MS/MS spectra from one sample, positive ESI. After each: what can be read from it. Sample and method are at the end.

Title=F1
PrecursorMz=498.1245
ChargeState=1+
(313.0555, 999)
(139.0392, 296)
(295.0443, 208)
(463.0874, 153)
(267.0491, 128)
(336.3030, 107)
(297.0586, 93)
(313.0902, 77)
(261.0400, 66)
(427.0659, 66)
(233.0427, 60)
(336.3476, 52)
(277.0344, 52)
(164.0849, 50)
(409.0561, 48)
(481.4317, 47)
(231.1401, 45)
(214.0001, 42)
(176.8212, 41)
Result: Likely formula C21H20O13 ([M+NH4]+, ion C21H24NO13+). Likely class: Flavonoids. Confidence 0.97. It comes off at 2.4 min.
Peaks: 463.0874 = C21H19O12+ (loss of H2O + NH3); 427.0659 = C21H15O10+ (loss of H9NO3); 409.0561 = C21H13O9+ (loss of H11NO4); 313.0555 = C13H13O9+; 295.0443 = C13H11O8+; 277.0344 = C13H9O7+; 261.0400 = C13H9O6+; 139.0392 = C7H7O3+
Candidates for C21H20O13 [M+NH4]+, with the chance of each: O=C1OC(C(O)CO)C2(O)Oc3cc(O)c4c(c3C12O)OC(c1cc(O)c(O)c(O)c1)C(O)C4, p=0.49; O=C1OC(C(O)COc2c(O)cc(O)c3c2OC(c2cc(O)c(O)c(O)c2)C(O)C3)C(O)=C1O, p=0.09; something else, p=0.42

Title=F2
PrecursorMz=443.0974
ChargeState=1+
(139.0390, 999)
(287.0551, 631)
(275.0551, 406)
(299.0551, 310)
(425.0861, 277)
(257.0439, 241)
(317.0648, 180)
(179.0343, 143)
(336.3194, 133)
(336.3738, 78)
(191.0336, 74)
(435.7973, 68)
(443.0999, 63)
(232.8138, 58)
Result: The ion is C22H19O10+. Likely class: Flavonoids. Confidence 1.00. It comes off at 2.7 min.
Peaks: 443.0999 = C22H19O10+ (precursor); 425.0861 = C22H17O9+ (loss of H2O); 317.0648 = C16H13O7+; 299.0551 = C16H11O6+; 287.0551 = C15H11O6+; 275.0551 = C14H11O6+; 257.0439 = C14H9O5+; 191.0336 = C10H7O4+; 179.0343 = C9H7O4+; 139.0390 = C7H7O3+

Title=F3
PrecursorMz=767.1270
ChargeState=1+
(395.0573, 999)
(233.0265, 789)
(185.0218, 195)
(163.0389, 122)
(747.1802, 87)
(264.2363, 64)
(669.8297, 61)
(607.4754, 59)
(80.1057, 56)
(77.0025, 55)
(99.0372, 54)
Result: The ion is C30H32NaO22+. Likely class: Organooxygen compounds. Confidence 0.97. It comes off at 2.9 min.
Peaks: 233.0265 = C6H10NaO8+; 185.0218 = C9H6NaO3+; 163.0389 = C9H7O3+

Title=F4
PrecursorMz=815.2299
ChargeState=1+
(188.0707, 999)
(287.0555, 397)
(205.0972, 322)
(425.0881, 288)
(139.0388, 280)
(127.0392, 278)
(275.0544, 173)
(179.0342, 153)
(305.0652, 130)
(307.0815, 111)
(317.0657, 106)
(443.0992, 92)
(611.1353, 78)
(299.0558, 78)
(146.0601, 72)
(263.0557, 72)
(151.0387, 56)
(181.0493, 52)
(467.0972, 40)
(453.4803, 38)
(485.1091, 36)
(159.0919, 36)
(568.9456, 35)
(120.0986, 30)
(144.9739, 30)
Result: No confident match or formula. It comes off at 3.4 min.

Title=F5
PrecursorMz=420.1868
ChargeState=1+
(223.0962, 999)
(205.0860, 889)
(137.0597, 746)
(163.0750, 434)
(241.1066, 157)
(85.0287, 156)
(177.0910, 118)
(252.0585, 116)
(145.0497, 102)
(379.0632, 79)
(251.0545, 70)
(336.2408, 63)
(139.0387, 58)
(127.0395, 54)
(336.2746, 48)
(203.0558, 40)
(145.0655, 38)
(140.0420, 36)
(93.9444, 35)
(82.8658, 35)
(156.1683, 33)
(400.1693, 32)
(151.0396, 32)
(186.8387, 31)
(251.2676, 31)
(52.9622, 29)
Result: Likely formula C18H26O10 ([M+NH4]+, ion C18H30NO10+). Confidence 0.98. It comes off at 3.4 min.
Peaks: 241.1066 = C12H17O5+; 223.0962 = C12H15O4+; 205.0860 = C12H13O3+; 203.0558 = C8H11O6+; 177.0910 = C11H13O2+; 163.0750 = C10H11O2+; 145.0497 = C6H9O4+; 139.0387 = C7H7O3+; 137.0597 = C8H9O2+; 127.0395 = C6H7O3+; 85.0287 = C4H5O2+

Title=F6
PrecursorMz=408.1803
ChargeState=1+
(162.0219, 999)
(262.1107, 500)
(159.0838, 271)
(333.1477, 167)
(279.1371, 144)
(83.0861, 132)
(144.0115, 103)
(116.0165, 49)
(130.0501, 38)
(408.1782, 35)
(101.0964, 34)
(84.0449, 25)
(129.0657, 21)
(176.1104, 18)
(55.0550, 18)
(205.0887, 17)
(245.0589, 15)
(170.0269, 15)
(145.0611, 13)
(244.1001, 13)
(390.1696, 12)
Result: Likely formula C16H29N3O7S ([M+H]+, ion C16H30N3O7S+). Likely class: Carboxylic acids and derivatives. Confidence 1.00. It comes off at 3.7 min.
Peaks: 408.1782 = C16H30N3O7S+ (precursor); 333.1477 = C14H25N2O5S+ (loss of C2H5NO2); 279.1371 = C11H23N2O4S+; 262.1107 = C11H20NO4S+; 162.0219 = C5H8NO3S+; 159.0838 = C8H15OS+; 144.0115 = C5H6NO2S+; 116.0165 = C4H6NOS+; 83.0861 = C6H11+
Candidates for C16H29N3O7S [M+H]+, with the chance of each: CCCC(CCO)SCC(NC(=O)CCC(N)C(=O)O)C(=O)NCC(=O)O, p=0.30; something else, p=0.70

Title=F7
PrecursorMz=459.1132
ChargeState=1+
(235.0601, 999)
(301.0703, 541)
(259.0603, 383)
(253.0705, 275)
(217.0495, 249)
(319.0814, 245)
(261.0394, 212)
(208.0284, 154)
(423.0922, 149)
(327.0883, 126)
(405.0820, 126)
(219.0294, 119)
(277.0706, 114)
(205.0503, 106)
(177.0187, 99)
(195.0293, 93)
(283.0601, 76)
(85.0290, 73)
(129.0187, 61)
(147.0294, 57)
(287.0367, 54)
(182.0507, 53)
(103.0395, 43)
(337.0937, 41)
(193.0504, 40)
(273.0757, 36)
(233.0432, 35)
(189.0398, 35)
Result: The ion is C19H23O13+. Confidence 0.94. It comes off at 3.8 min.
Peaks: 423.0922 = C19H19O11+ (loss of 2 H2O); 405.0820 = C19H17O10+ (loss of 3 H2O); 337.0937 = C16H17O8+; 327.0883 = C18H15O6+; 319.0814 = C16H15O7+; 301.0703 = C16H13O6+; 283.0601 = C16H11O5+; 277.0706 = C14H13O6+; 261.0394 = C13H9O6+; 259.0603 = C14H11O5+; 253.0705 = C12H13O6+; 235.0601 = C12H11O5+; 219.0294 = C11H7O5+; 217.0495 = C12H9O4+; 205.0503 = C11H9O4+; 195.0293 = C9H7O5+; 193.0504 = C10H9O4+; 177.0187 = C9H5O4+; 147.0294 = C5H7O5+; 129.0187 = C5H5O4+; 103.0395 = C4H7O3+; 85.0290 = C4H5O2+

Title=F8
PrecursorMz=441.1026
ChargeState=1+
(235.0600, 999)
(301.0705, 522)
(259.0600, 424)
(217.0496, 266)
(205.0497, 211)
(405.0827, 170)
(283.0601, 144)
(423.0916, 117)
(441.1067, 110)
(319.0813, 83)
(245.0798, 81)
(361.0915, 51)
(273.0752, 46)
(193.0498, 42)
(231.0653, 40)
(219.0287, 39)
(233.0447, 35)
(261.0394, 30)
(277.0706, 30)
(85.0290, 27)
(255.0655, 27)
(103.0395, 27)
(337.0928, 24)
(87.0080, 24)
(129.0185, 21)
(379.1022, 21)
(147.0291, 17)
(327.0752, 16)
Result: Likely formula C19H20O12 ([M+H]+, ion C19H21O12+). Likely class: Benzopyrans. Confidence 0.99. It comes off at 3.8 min.
Peaks: 441.1067 = C19H21O12+ (precursor); 423.0916 = C19H19O11+ (loss of H2O); 405.0827 = C19H17O10+ (loss of 2 H2O); 361.0915 = C18H17O8+ (loss of CH4O4); 319.0813 = C16H15O7+; 301.0705 = C16H13O6+; 283.0601 = C16H11O5+; 273.0752 = C15H13O5+; 259.0600 = C14H11O5+; 235.0600 = C12H11O5+; 231.0653 = C13H11O4+; 217.0496 = C12H9O4+; 205.0497 = C11H9O4+; 193.0498 = C10H9O4+
Candidates for C19H20O12 [M+H]+, with the chance of each: Cc1cc(=O)c2c(O)c(C3OC(COC(=O)CC(=O)O)C(O)C(O)C3O)c(O)cc2o1 (in silico), p=0.08; Cc1cc(=O)c2c(O)cc(O)c(C3OC(COC(=O)CC(=O)O)C(O)C(O)C3O)c2o1 (in silico), p=0.06; something else, p=0.86

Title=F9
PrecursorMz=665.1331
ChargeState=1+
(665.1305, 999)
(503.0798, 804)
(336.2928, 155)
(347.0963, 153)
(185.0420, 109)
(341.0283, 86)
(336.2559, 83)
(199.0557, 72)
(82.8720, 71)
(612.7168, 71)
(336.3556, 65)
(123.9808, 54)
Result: The ion is C27H30NaO18+. Likely class: Flavonoids. Confidence 0.97. It comes off at 3.9 min.
Peaks: 665.1305 = C27H30NaO18+ (precursor); 503.0798 = C21H20NaO13+; 347.0963 = C12H20NaO10+; 341.0283 = C15H10NaO8+; 185.0420 = C6H10NaO5+
Candidates for C27H30O18 [M+Na]+, with the chance of each: Myricetin 3,3'-digalactoside, O=c1c(OC2OC(CO)C(O)C(O)C2O)c(-c2cc(O)c(O)c(OC3OC(CO)C(O)C(O)C3O)c2)oc2cc(O)cc(O)c12, p=0.14; Complanatoside A, O=c1c(OC2OC(CO)C(O)C(O)C2O)c(-c2cc(O)c(OC3OC(CO)C(O)C(O)C3O)c(O)c2)oc2cc(O)cc(O)c12, p=0.06; O=c1c(OC2OC(CO)C(O)C(O)C2O)c(-c2ccc(O)c(O)c2)oc2c(OC3OC(CO)C(O)C(O)C3O)c(O)cc(O)c12, p=0.04; O=c1c(OC2OC(CO)C(O)C(O)C2O)c(-c2cc(O)c(O)c(O)c2)oc2cc(OC3OC(CO)C(O)C(O)C3O)cc(O)c12, p=0.04; something else, p=0.72

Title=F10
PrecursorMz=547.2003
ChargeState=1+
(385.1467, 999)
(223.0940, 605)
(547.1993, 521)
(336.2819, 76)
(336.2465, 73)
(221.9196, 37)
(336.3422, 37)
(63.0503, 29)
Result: The ion is C22H36NaO14+. Confidence 0.91. It comes off at 3.9 min.
Peaks: 547.1993 = C22H36NaO14+ (precursor); 385.1467 = C16H26NaO9+; 223.0940 = C10H16NaO4+

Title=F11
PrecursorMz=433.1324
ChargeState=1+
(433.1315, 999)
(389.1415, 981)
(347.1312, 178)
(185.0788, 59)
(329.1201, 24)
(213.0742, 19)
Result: Likely formula C16H26O12 ([M+Na]+, ion C16H26NaO12+). Confidence 0.97. It comes off at 4.0 min.
Peaks: 433.1315 = C16H26NaO12+ (precursor); 389.1415 = C15H26NaO10+ (loss of CO2); 347.1312 = C13H24NaO9+ (loss of C3H2O3); 185.0788 = C7H14NaO4+

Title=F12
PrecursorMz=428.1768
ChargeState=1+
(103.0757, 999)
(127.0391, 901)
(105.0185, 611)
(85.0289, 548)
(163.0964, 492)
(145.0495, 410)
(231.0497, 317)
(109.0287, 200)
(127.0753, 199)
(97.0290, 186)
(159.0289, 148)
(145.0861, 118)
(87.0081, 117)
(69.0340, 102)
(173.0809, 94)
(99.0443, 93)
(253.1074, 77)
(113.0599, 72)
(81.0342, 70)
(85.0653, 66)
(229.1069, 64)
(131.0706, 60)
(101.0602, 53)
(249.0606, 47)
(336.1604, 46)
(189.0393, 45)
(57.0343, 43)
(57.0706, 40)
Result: Likely formula C16H26O12 ([M+NH4]+, ion C16H30NO12+). Confidence 0.95. It comes off at 4.0 min.
Peaks: 253.1074 = C13H17O5+; 249.0606 = C9H13O8+; 231.0497 = C9H11O7+; 229.1069 = C11H17O5+; 189.0393 = C7H9O6+; 173.0809 = C8H13O4+; 163.0964 = C7H15O4+; 159.0289 = C6H7O5+; 145.0861 = C7H13O3+; 145.0495 = C6H9O4+; 131.0706 = C6H11O3+; 127.0753 = C7H11O2+; 127.0391 = C6H7O3+; 113.0599 = C6H9O2+; 109.0287 = C6H5O2+; 105.0185 = C3H5O4+; 103.0757 = C5H11O2+; 101.0602 = C5H9O2+; 99.0443 = C5H7O2+; 97.0290 = C5H5O2+; 87.0081 = C3H3O3+; 85.0653 = C5H9O+; 85.0289 = C4H5O2+; 81.0342 = C5H5O+; 69.0340 = C4H5O+; 57.0706 = C4H9+; 57.0343 = C3H5O+

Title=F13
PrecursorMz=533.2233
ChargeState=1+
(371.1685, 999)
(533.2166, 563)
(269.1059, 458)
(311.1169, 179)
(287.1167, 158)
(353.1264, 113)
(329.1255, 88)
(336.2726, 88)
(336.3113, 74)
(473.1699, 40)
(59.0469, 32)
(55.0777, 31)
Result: No confident match or formula. It comes off at 4.1 min.

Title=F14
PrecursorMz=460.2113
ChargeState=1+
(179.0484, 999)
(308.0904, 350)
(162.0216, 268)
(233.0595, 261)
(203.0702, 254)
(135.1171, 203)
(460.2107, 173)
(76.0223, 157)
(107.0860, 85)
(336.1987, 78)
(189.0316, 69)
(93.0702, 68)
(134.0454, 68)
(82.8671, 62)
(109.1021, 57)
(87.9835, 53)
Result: Likely formula C20H33N3O7S ([M+H]+, ion C20H34N3O7S+). Likely class: Carboxylic acids and derivatives. Confidence 0.72. It comes off at 4.2 min.
Peaks: 460.2107 = C20H34N3O7S+ (precursor); 336.1987 = C19H30NO2S+; 308.0904 = C10H18N3O6S+; 203.0702 = C12H11O3+; 179.0484 = C5H11N2O3S+; 135.1171 = C10H15+; 134.0454 = C4H8NO4+; 109.1021 = C8H13+; 107.0860 = C8H11+; 93.0702 = C7H9+; 76.0223 = C2H6NS+
Candidates for C20H35N3O8S [M+H-H2O]+, with the chance of each: CCCCCCC(O)C(CC=O)SCC(NC(=O)CCC(N)C(=O)O)C(=O)NCC(=O)O, p=0.13; something else, p=0.87

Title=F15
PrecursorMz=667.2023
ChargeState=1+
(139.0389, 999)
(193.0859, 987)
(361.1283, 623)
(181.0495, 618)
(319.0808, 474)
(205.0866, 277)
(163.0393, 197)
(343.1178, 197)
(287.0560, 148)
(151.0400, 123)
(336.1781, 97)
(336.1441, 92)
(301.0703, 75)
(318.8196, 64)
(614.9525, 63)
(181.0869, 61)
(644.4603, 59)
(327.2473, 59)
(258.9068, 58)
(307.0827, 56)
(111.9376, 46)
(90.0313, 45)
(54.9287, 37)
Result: Likely formula C34H34O14 ([M+H]+, ion C34H35O14+). Likely class: Flavonoids. Confidence 0.97. It comes off at 4.4 min.
Peaks: 361.1283 = C19H21O7+; 343.1178 = C19H19O6+; 319.0808 = C16H15O7+; 307.0827 = C15H15O7+; 301.0703 = C16H13O6+; 287.0560 = C15H11O6+; 205.0866 = C12H13O3+; 193.0859 = C11H13O3+; 181.0869 = C10H13O3+; 181.0495 = C9H9O4+; 163.0393 = C9H7O3+; 151.0400 = C8H7O3+; 139.0389 = C7H7O3+

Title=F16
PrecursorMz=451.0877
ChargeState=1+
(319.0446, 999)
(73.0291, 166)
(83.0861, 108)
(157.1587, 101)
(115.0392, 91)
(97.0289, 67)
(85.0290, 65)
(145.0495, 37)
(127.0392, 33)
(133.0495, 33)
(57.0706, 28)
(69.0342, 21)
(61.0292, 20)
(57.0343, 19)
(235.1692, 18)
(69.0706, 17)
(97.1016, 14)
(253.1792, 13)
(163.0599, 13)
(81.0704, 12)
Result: The ion is C20H19O12+. Likely class: Flavonoids. Confidence 1.00. It comes off at 4.5 min.
Peaks: 319.0446 = C15H11O8+; 115.0392 = C5H7O3+; 97.0289 = C5H5O2+; 85.0290 = C4H5O2+; 83.0861 = C6H11+; 73.0291 = C3H5O2+

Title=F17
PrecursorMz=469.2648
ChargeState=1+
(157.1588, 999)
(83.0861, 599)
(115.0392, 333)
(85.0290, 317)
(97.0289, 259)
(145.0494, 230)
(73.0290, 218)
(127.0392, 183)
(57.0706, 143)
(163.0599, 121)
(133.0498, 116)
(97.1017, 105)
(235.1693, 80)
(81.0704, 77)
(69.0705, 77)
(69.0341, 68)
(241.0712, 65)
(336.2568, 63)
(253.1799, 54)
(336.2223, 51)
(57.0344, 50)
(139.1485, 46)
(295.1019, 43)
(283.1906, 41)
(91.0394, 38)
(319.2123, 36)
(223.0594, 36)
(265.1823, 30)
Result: Likely formula C21H40O11 ([M+H]+, ion C21H41O11+). Likely class: Fatty Acyls. Confidence 0.94. It comes off at 4.5 min.
Peaks: 295.1019 = C11H19O9+; 253.1799 = C15H25O3+; 241.0712 = C11H13O6+; 235.1693 = C15H23O2+; 163.0599 = C6H11O5+; 157.1588 = C10H21O+; 145.0494 = C6H9O4+; 139.1485 = C10H19+; 133.0498 = C5H9O4+; 127.0392 = C6H7O3+; 115.0392 = C5H7O3+; 97.1017 = C7H13+; 97.0289 = C5H5O2+; 85.0290 = C4H5O2+; 83.0861 = C6H11+; 81.0704 = C6H9+; 73.0290 = C3H5O2+; 69.0705 = C5H9+; 69.0341 = C4H5O+; 57.0706 = C4H9+; 57.0344 = C3H5O+

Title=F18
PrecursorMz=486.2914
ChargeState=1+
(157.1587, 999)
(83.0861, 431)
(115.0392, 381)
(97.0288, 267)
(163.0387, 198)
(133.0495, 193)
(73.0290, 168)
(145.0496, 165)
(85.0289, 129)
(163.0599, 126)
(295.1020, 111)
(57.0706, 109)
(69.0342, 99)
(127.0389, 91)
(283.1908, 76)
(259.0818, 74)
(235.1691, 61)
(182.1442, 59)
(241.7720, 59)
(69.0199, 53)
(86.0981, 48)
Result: Likely formula C21H40O11 ([M+NH4]+, ion C21H44NO11+). Confidence 0.98. It comes off at 4.5 min.
Peaks: 259.0818 = C11H15O7+; 235.1691 = C15H23O2+; 163.0599 = C6H11O5+; 163.0387 = C9H7O3+; 157.1587 = C10H21O+; 145.0496 = C6H9O4+; 133.0495 = C5H9O4+; 127.0389 = C6H7O3+; 115.0392 = C5H7O3+; 97.0288 = C5H5O2+; 85.0289 = C4H5O2+; 83.0861 = C6H11+; 73.0290 = C3H5O2+; 69.0342 = C4H5O+; 57.0706 = C4H9+

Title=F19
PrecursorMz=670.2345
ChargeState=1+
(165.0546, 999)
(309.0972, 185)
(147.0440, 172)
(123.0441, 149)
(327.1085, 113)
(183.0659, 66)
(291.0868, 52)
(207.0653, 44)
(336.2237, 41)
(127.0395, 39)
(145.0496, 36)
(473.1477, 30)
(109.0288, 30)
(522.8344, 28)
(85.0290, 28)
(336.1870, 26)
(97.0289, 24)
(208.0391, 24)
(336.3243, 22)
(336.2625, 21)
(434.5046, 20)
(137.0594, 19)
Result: Likely formula C30H36O16 ([M+NH4]+, ion C30H40NO16+). Confidence 0.98. It comes off at 4.5 min.
Peaks: 327.1085 = C15H19O8+; 309.0972 = C15H17O7+; 291.0868 = C15H15O6+; 207.0653 = C11H11O4+; 183.0659 = C9H11O4+; 165.0546 = C9H9O3+; 147.0440 = C9H7O2+; 123.0441 = C7H7O2+

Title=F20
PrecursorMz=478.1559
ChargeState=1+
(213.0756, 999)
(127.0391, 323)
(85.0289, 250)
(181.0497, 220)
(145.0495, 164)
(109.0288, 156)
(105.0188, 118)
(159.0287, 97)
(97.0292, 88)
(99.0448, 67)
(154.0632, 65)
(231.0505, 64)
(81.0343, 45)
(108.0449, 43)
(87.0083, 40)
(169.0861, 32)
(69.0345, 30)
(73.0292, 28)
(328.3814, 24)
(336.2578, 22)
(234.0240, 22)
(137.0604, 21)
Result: Likely formula C19H24O13 ([M+NH4]+, ion C19H28NO13+). Likely class: Tannins. Confidence 0.99. It comes off at 4.6 min.
Peaks: 231.0505 = C9H11O7+; 213.0756 = C10H13O5+; 181.0497 = C9H9O4+; 159.0287 = C6H7O5+; 145.0495 = C6H9O4+; 127.0391 = C6H7O3+; 109.0288 = C6H5O2+; 105.0188 = C3H5O4+; 99.0448 = C5H7O2+; 97.0292 = C5H5O2+; 87.0083 = C3H3O3+; 85.0289 = C4H5O2+; 81.0343 = C5H5O+
Candidates for C19H24O13 [M+NH4]+, with the chance of each: COC(=O)c1cc(OC)c(OC2OC(COC(=O)CC(=O)O)C(O)C(O)C2O)c(OC)c1 (in silico), p=0.19; something else, p=0.81

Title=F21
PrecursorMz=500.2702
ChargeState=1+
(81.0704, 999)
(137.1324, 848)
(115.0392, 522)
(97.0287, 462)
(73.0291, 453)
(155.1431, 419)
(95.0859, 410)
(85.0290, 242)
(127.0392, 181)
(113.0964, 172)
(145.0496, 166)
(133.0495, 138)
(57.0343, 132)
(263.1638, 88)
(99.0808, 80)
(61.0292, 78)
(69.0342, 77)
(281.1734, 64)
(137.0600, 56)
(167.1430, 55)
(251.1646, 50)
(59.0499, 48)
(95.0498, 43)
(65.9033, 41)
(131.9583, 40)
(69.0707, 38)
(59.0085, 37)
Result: Likely formula C21H38O12 ([M+NH4]+, ion C21H42NO12+). Confidence 0.98. It comes off at 4.6 min.
Peaks: 263.1638 = C16H23O3+; 251.1646 = C15H23O3+; 167.1430 = C11H19O+; 155.1431 = C10H19O+; 145.0496 = C6H9O4+; 137.1324 = C10H17+; 137.0600 = C8H9O2+; 133.0495 = C5H9O4+; 127.0392 = C6H7O3+; 115.0392 = C5H7O3+; 113.0964 = C7H13O+; 99.0808 = C6H11O+; 97.0287 = C5H5O2+; 95.0859 = C7H11+; 95.0498 = C6H7O+; 85.0290 = C4H5O2+; 81.0704 = C6H9+; 73.0291 = C3H5O2+; 69.0342 = C4H5O+; 61.0292 = C2H5O2+; 59.0499 = C3H7O+; 57.0343 = C3H5O+

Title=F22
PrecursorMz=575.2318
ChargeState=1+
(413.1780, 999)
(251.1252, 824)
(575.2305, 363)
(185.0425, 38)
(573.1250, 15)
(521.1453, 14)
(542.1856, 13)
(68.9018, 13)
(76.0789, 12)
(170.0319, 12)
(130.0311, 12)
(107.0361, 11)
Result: Likely formula C24H40O14 ([M+Na]+, ion C24H40NaO14+). Likely class: Fatty Acyls. Confidence 0.98. It comes off at 4.7 min.
Peaks: 575.2305 = C24H40NaO14+ (precursor); 413.1780 = C18H30NaO9+; 251.1252 = C12H20NaO4+

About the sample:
Source: Pelargonium
Instrument: Orbitrap Fusion
This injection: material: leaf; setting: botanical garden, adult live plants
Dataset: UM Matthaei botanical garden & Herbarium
